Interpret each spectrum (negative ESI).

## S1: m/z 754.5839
(754.5850,1000)[C43H80NO9- precursor]  (89.0244,235)[C3H5O3-]  (574.5209,167)[C37H68NO3-]  (71.0136,159)[C3H3O2-]  (59.0135,157)[C2H3O2-]  (101.0245,146)[C4H5O3-]  (119.0351,135)[C4H7O4-]  (113.0246,81)[C5H5O3-]  (592.5316,68)[C37H70NO4-]  (179.0563,60)[C6H11O6-]  (253.2539,54)[C17H33O-]
Annotation: Ion formula C43H80NO9-; adduct and structure open. Class: Sphingolipids. Confidence 1.00.

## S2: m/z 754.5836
(754.5846,1000)[C43H80NO9- precursor]  (89.0243,242)[C3H5O3-]  (574.5205,185)[C37H68NO3-]  (59.0135,177)[C2H3O2-]  (71.0136,153)[C3H3O2-]  (101.0244,142)[C4H5O3-]  (119.0349,134)[C4H7O4-]  (113.0245,82)[C5H5O3-]  (592.5312,78)[C37H70NO4-]  (253.2537,56)[C17H33O-]  (179.0560,55)[C6H11O6-]  (299.2589,28)[C18H35O3-]  (143.0349,23)[C6H7O4-]  (324.2907,21)[C20H38NO2-]  (161.0455,21)[C6H9O5-]  (85.0294,21)[C4H5O2-]  (281.2487,15)[C18H33O2-]  (292.2644,15)[C19H34NO-]  (58.0057,14)  (72.9929,14)[C2HO3-]  (131.0349,13)[C5H7O4-]  (87.0088,13)[C3H3O3-]
Annotation: Ion formula C43H80NO9-; adduct and structure open. Confidence 1.00.

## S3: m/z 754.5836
(754.5849,1000)[C43H80NO9- precursor]  (89.0243,241)[C3H5O3-]  (574.5206,203)[C37H68NO3-]  (59.0135,164)[C2H3O2-]  (71.0136,156)[C3H3O2-]  (101.0244,144)[C4H5O3-]  (119.0349,130)[C4H7O4-]  (592.5311,92)[C37H70NO4-]  (113.0245,78)[C5H5O3-]  (179.0562,58)[C6H11O6-]  (253.2536,48)[C17H33O-]  (299.2589,31)[C18H35O3-]  (143.0350,26)[C6H7O4-]  (161.0454,22)[C6H9O5-]  (324.2903,22)[C20H38NO2-]  (292.2646,18)[C19H34NO-]  (85.0293,17)[C4H5O2-]  (72.9929,16)[C2HO3-]  (131.0349,16)[C5H7O4-]  (58.0056,15)  (281.2486,13)[C18H33O2-]  (149.0454,12)[C5H9O5-]
Annotation: Ion formula C43H80NO9-; adduct and structure open. Class: Sphingolipids. Confidence 1.00.

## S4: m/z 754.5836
(754.5845,1000)[C43H80NO9- precursor]  (89.0244,218)[C3H5O3-]  (574.5204,174)[C37H68NO3-]  (59.0135,150)[C2H3O2-]  (71.0136,150)[C3H3O2-]  (101.0245,137)[C4H5O3-]  (119.0351,116)[C4H7O4-]  (113.0245,78)[C5H5O3-]  (592.5305,71)[C37H70NO4-]  (179.0561,55)[C6H11O6-]  (253.2540,43)[C17H33O-]  (143.0350,28)[C6H7O4-]  (299.2591,25)[C18H35O3-]  (161.0457,22)[C6H9O5-]  (324.2902,19)[C20H38NO2-]  (85.0294,18)[C4H5O2-]  (72.9928,18)[C2HO3-]  (131.0351,15)[C5H7O4-]  (292.2647,15)[C19H34NO-]  (58.0056,14)
Annotation: Ion formula C43H80NO9-; adduct and structure open. Class: Sphingolipids. Confidence 1.00.

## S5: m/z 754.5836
(754.5849,1000)[C43H80NO9- precursor]  (89.0245,223)[C3H5O3-]  (574.5206,180)[C37H68NO3-]  (71.0137,146)[C3H3O2-]  (59.0135,142)[C2H3O2-]  (101.0246,137)[C4H5O3-]  (119.0352,119)[C4H7O4-]  (592.5314,77)[C37H70NO4-]  (113.0246,73)[C5H5O3-]  (179.0564,55)[C6H11O6-]  (253.2538,46)[C17H33O-]  (299.2593,29)[C18H35O3-]  (143.0351,26)[C6H7O4-]
Annotation: Ion formula C43H80NO9-; adduct and structure open. Class: Sphingolipids. Confidence 1.00.

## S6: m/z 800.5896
(754.5848,1000)[C43H80NO9- (CH2O2 lost)]  (89.0244,148)[C3H5O3-]  (59.0135,110)[C2H3O2-]  (574.5210,103)[C37H68NO3-]  (119.0351,78)[C4H7O4-]  (71.0136,77)[C3H3O2-]  (101.0244,74)[C4H5O3-]  (179.0567,49)[C6H11O6-]  (592.5322,48)[C37H70NO4-]  (113.0242,42)[C5H5O3-]  (253.2531,28)
Annotation: Ion formula C44H82NO11-; adduct and structure open. Class: Sphingolipids. Confidence 0.98.

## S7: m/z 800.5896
(754.5848,1000)[C43H80NO9- (CH2O2 lost)]  (89.0243,168)[C3H5O3-]  (59.0135,115)[C2H3O2-]  (71.0136,96)[C3H3O2-]  (574.5206,94)[C37H68NO3-]  (119.0350,84)[C4H7O4-]  (101.0244,75)[C4H5O3-]  (179.0560,52)[C6H11O6-]  (113.0245,44)[C5H5O3-]  (592.5298,40)  (253.2541,37)  (61.9880,21)
Annotation: Ion formula C44H82NO11-; adduct and structure open. Class: Sphingolipids. Confidence 0.98.

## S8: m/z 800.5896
(754.5847,1000)[C43H80NO9- (CH2O2 lost)]  (89.0242,154)[C3H5O3-]  (59.0135,107)[C2H3O2-]  (574.5212,103)[C37H68NO3-]  (71.0136,84)[C3H3O2-]  (119.0347,82)[C4H7O4-]  (101.0242,68)[C4H5O3-]  (113.0244,53)[C5H5O3-]  (592.5329,51)[C37H70NO4-]  (179.0556,50)[C6H11O6-]  (253.2540,29)
Annotation: Ion formula C44H82NO11-; adduct and structure open. Confidence 0.98.

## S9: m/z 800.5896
(754.5845,1000)[C43H80NO9- (CH2O2 lost)]  (89.0243,159)[C3H5O3-]  (574.5203,126)[C37H68NO3-]  (59.0135,97)[C2H3O2-]  (71.0137,89)[C3H3O2-]  (119.0348,85)[C4H7O4-]  (101.0244,84)[C4H5O3-]  (179.0554,53)[C6H11O6-]  (592.5307,49)[C37H70NO4-]
Annotation: Ion formula C44H82NO11-; adduct and structure open. Class: Sphingolipids. Confidence 0.98.

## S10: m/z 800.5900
(754.5850,1000)[C43H80NO9- (CH2O2 lost)]  (89.0245,162)[C3H5O3-]  (59.0136,111)[C2H3O2-]  (574.5216,109)[C37H68NO3-]  (119.0352,86)[C4H7O4-]  (101.0246,76)[C4H5O3-]  (71.0138,75)[C3H3O2-]  (179.0564,43)[C6H11O6-]  (592.5297,42)[C37H70NO4-]  (113.0245,39)  (253.2547,32)
Annotation: Ion formula C44H82NO11-; adduct and structure open. Confidence 0.98.

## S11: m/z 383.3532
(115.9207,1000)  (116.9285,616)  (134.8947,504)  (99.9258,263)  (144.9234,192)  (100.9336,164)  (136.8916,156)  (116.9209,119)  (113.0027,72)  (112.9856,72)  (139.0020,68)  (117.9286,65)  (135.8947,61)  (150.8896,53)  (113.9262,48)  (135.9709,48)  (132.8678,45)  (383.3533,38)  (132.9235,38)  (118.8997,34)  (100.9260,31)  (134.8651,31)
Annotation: No annotation.

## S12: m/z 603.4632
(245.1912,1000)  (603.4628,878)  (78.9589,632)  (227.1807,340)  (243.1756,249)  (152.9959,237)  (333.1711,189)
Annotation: Not annotated.

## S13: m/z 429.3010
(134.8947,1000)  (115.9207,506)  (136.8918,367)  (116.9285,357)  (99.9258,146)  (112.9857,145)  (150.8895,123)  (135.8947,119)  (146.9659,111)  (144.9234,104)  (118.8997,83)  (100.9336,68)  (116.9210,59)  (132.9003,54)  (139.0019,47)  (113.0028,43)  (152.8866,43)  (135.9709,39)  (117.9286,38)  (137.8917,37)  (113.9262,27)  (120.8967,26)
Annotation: Unassigned.

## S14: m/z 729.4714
(729.4722,1000)[C39H70O10P- precursor]  (255.2332,341)[C16H31O2-]  (152.9959,141)[C3H6O5P-]  (136.9645,125)[C2H2O5P-]  (391.2260,120)[C19H36O6P-]  (279.2329,115)[C18H31O2-]  (671.4665,92)[C37H68O8P- (C2H2O2 lost)]  (78.9589,88)[O3P-]  (415.2263,32)[C21H36O6P-]  (409.2345,15)  (96.9695,11)
Annotation: C39H70O10P-; most likely C39H71O10P as [M-H]-. No structure assigned. Class: Glycerophospholipids. Confidence 0.98.
Structure candidates for C39H71O10P [M-H]-, most likely first: CCCCCC=CCC=CCCCCCCCC(=O)OC(COC(=O)CCCCCCCCCCCCCCC)COP(=O)(O)OCC(=O)O (in silico), p=20%; something else, p=80%

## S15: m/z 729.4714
(729.4717,1000)[C39H70O10P- precursor]  (255.2331,376)[C16H31O2-]  (152.9959,152)[C3H6O5P-]  (136.9646,130)[C2H2O5P-]  (279.2329,122)[C18H31O2-]  (391.2256,115)[C19H36O6P-]  (78.9590,101)[O3P-]  (671.4660,92)[C37H68O8P- (C2H2O2 lost)]  (415.2246,31)[C21H36O6P-]  (409.2350,16)  (96.9697,15)[H2O4P-]
Annotation: C39H70O10P-; most likely C39H71O10P as [M-H]-. No structure assigned. Class: Glycerophospholipids. Confidence 0.98.
Structure candidates for C39H71O10P [M-H]-, most likely first: CCCCCC=CCC=CCCCCCCCC(=O)OC(COC(=O)CCCCCCCCCCCCCCC)COP(=O)(O)OCC(=O)O (in silico), p=20%; something else, p=80%

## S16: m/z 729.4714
(729.4721,1000)[C39H70O10P- precursor]  (255.2332,339)[C16H31O2-]  (152.9959,131)[C3H6O5P-]  (136.9645,126)[C2H2O5P-]  (391.2259,119)[C19H36O6P-]  (279.2332,110)[C18H31O2-]  (671.4669,96)[C37H68O8P- (C2H2O2 lost)]  (78.9589,88)[O3P-]  (415.2256,34)[C21H36O6P-]  (409.2361,16)[C19H38O7P-]  (96.9696,14)[H2O4P-]
Annotation: C39H70O10P-; most likely C39H71O10P as [M-H]-. No structure assigned. Confidence 0.98.
Structure candidates for C39H71O10P [M-H]-, most likely first: CCCCCC=CCC=CCCCCCCCC(=O)OC(COC(=O)CCCCCCCCCCCCCCC)COP(=O)(O)OCC(=O)O (in silico), p=20%; something else, p=80%

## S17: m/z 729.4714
(729.4727,1000)[C39H70O10P- precursor]  (255.2330,409)[C16H31O2-]  (152.9959,176)[C3H6O5P-]  (279.2328,160)[C18H31O2-]  (136.9645,122)[C2H2O5P-]  (391.2253,122)[C19H36O6P-]  (78.9590,121)[O3P-]  (671.4671,83)[C37H68O8P- (C2H2O2 lost)]
Annotation: C39H70O10P-; most likely C39H71O10P as [M-H]-. No structure assigned. Confidence 0.98.
Structure candidates for C39H71O10P [M-H]-, most likely first: CCCCCC=CCC=CCCCCCCCC(=O)OC(COC(=O)CCCCCCCCCCCCCCC)COP(=O)(O)OCC(=O)O (in silico), p=20%; something else, p=80%

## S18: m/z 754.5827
(754.5840,1000)[C43H80NO9- precursor]  (89.0244,224)[C3H5O3-]  (574.5203,158)[C37H68NO3-]  (59.0135,153)[C2H3O2-]  (71.0137,144)[C3H3O2-]  (101.0245,129)[C4H5O3-]  (119.0350,123)[C4H7O4-]  (113.0245,73)[C5H5O3-]  (592.5305,66)[C37H70NO4-]  (179.0561,57)[C6H11O6-]  (253.2536,49)[C17H33O-]
Annotation: Ion formula C43H80NO9-; adduct and structure open. Confidence 1.00.

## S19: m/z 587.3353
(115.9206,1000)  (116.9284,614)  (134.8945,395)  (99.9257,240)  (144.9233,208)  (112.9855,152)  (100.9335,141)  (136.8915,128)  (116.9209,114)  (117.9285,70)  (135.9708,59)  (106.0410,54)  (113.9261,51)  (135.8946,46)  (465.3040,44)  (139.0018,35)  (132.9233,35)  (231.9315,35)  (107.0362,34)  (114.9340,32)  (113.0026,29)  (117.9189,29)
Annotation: No annotation.

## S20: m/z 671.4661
(255.2329,1000)[C16H31O2-]  (78.9589,984)[O3P-]  (391.2256,666)[C19H36O6P-]  (152.9957,604)[C3H6O5P-]  (671.4659,329)[C37H68O8P- precursor]  (279.2330,317)[C18H31O2-]  (409.2355,241)[C19H38O7P-]  (415.2260,135)[C21H36O6P-]  (96.9697,114)[H2O4P-]  (134.9852,22)  (433.2351,20)
Annotation: PA 16:0_18:2, C37H69O8P, [M-H]-; phosphatidic acid by its class-specific fragments. Chain lengths come from the fragments; sn-positions and double-bond positions are open.

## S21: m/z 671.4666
(671.4669,1000)[C37H68O8P- precursor]  (255.2333,665)[C16H31O2-]  (152.9960,334)[C3H6O5P-]  (391.2259,325)[C19H36O6P-]  (279.2332,240)[C18H31O2-]  (78.9590,227)[O3P-]  (409.2363,125)[C19H38O7P-]  (415.2261,74)[C21H36O6P-]  (96.9697,29)[H2O4P-]  (433.2374,14)
Annotation: Head-group and chain ions give phosphatidic acid: PA 16:0_18:2, C37H69O8P, [M-H]-.

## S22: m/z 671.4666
(671.4668,1000)[C37H68O8P- precursor]  (255.2332,658)[C16H31O2-]  (391.2258,335)[C19H36O6P-]  (152.9960,323)[C3H6O5P-]  (279.2331,228)[C18H31O2-]  (78.9591,218)[O3P-]  (409.2363,133)[C19H38O7P-]  (415.2256,75)[C21H36O6P-]  (96.9697,27)[H2O4P-]  (433.2376,15)
Annotation: PA 16:0_18:2, C37H69O8P, [M-H]-; phosphatidic acid by its class-specific fragments. Double-bond positions are not determined.

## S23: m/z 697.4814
(697.4817,1000)[C39H70O8P- precursor]  (279.2333,500)[C18H31O2-]  (281.2488,477)[C18H33O2-]  (152.9961,364)[C3H6O5P-]  (78.9589,257)[O3P-]  (415.2261,228)[C21H36O6P-]  (417.2414,207)[C21H38O6P-]  (433.2364,82)[C21H38O7P-]  (435.2513,70)[C21H40O7P-]  (280.2364,36)  (96.9698,33)[H2O4P-]
Annotation: phosphatidic acid; PA 18:1_18:2; C39H71O8P; [M-H]-. Double-bond positions are not determined.

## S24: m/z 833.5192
(833.5201,1000)[C43H78O13P- precursor]  (279.2332,164)[C18H31O2-]  (255.2332,164)[C16H31O2-]  (241.0121,94)[C6H10O8P-]  (78.9590,85)[O3P-]  (152.9961,52)[C3H6O5P-]
Annotation: Level 3: PI 16:0_18:2 | C43H79O13P | [M-H]-.

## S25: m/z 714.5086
(279.2332,1000)[C18H31O2-]  (714.5103,876)[C39H73NO8P- precursor]  (255.2333,347)[C16H31O2-]  (452.2787,46)[C21H43NO7P-]  (140.0120,33)  (78.9589,30)
Annotation: phosphatidylethanolamine; PE 16:0_18:2; C39H74NO8P; [M-H]-. Double-bond positions are not determined.
